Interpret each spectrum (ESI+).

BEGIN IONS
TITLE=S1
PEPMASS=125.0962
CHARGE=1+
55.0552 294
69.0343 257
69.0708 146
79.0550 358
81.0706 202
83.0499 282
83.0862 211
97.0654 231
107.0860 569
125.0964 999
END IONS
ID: The ion is C8H13O+. Retention time: 11.0 min.

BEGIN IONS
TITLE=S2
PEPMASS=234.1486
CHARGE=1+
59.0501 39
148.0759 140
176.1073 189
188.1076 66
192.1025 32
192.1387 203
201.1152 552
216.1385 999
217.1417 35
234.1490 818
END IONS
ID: The ion is C14H20NO2+. Retention time: 11.0 min.

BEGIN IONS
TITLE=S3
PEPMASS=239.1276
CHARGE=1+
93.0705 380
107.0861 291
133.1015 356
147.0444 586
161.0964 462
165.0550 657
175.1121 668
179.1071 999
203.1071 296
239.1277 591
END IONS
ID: Likely formula C13H18O4 ([M+H]+, ion C13H19O4+). Retention time: 11.0 min.

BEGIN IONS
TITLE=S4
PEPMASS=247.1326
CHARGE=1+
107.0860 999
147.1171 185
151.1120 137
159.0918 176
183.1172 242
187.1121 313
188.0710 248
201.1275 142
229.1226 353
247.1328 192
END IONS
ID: Tentative composition C15H19O3+. Retention time: 11.0 min.

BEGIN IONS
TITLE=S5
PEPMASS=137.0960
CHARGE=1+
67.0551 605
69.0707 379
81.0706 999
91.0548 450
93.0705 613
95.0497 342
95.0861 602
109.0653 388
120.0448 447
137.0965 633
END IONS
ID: The ion is C9H13O+. Retention time: 11.0 min.

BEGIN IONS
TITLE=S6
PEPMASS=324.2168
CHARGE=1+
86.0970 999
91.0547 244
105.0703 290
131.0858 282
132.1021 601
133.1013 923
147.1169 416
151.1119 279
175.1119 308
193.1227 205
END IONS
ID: Tentative: JA-L-Ile (C18H29NO4, [M+H]+), CCC=CCC1C(=O)CCC1CC(=O)NC(C(=O)O)C(C)CC, or a close isomer. Retention time: 11.0 min.

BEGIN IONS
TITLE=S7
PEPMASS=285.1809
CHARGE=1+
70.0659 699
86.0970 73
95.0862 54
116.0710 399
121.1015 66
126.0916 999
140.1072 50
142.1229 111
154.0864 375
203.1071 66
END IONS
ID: Likely formula C14H24N2O4 ([M+H]+, ion C14H25N2O4+). Likely class: Carboxylic acids and derivatives. Retention time: 11.0 min.
Ranked candidates for C14H24N2O4 [M+H]+: CCC(=O)NC(C(=O)N1CCCC1C(=O)O)C(C)CC (in silico) (0.09); CCC(=O)NC(CC(C)C)C(=O)N1CCCC1C(=O)O (in silico) (0.04); something else (0.87)

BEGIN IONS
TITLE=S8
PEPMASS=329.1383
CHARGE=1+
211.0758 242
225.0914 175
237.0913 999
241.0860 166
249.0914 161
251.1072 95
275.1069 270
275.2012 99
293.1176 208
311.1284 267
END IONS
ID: The ion is C19H21O5+. Retention time: 11.0 min.

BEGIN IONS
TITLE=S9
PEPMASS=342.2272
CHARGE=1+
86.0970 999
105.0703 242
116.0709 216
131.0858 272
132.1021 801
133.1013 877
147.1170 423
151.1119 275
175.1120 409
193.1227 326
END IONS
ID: Likely formula C18H31NO5 ([M+H]+, ion C18H32NO5+). Likely class: Carboxylic acids and derivatives. Retention time: 11.0 min.

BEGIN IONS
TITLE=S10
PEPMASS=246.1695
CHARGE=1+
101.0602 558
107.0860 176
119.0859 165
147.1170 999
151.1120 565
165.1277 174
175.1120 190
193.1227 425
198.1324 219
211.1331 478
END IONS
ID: The ion is C12H24NO4+. Retention time: 11.0 min.

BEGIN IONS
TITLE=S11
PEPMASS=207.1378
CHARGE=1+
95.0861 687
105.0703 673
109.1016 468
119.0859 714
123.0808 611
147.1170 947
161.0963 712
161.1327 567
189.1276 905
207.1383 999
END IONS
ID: Level 4: C13H19O2+. Retention time: 11.0 min.

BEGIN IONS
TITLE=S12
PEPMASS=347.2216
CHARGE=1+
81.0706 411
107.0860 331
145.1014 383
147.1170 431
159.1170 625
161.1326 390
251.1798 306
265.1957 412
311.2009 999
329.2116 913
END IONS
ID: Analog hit: Digitoxigenin | CC12CCC(O)CC1CCC1C2CCC2(C)C(C3=CC(=O)OC3)CCC12O | [M+H]+ | delta -28.0313 | -C2H4. (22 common, 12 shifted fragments) That gives C21H30O4 ([M+H]+). Treat the relationship as a lead only. Retention time: 11.1 min.

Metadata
Species: Mus musculus
MS platform: Q-Exactive
Study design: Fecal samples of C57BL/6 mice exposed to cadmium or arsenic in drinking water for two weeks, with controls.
Method: nanoLC Q-Exactive positive DDA
Strain: C57BL/6
Medium: drinking water
Time: 2 weeks exposure
Material: feces
Study: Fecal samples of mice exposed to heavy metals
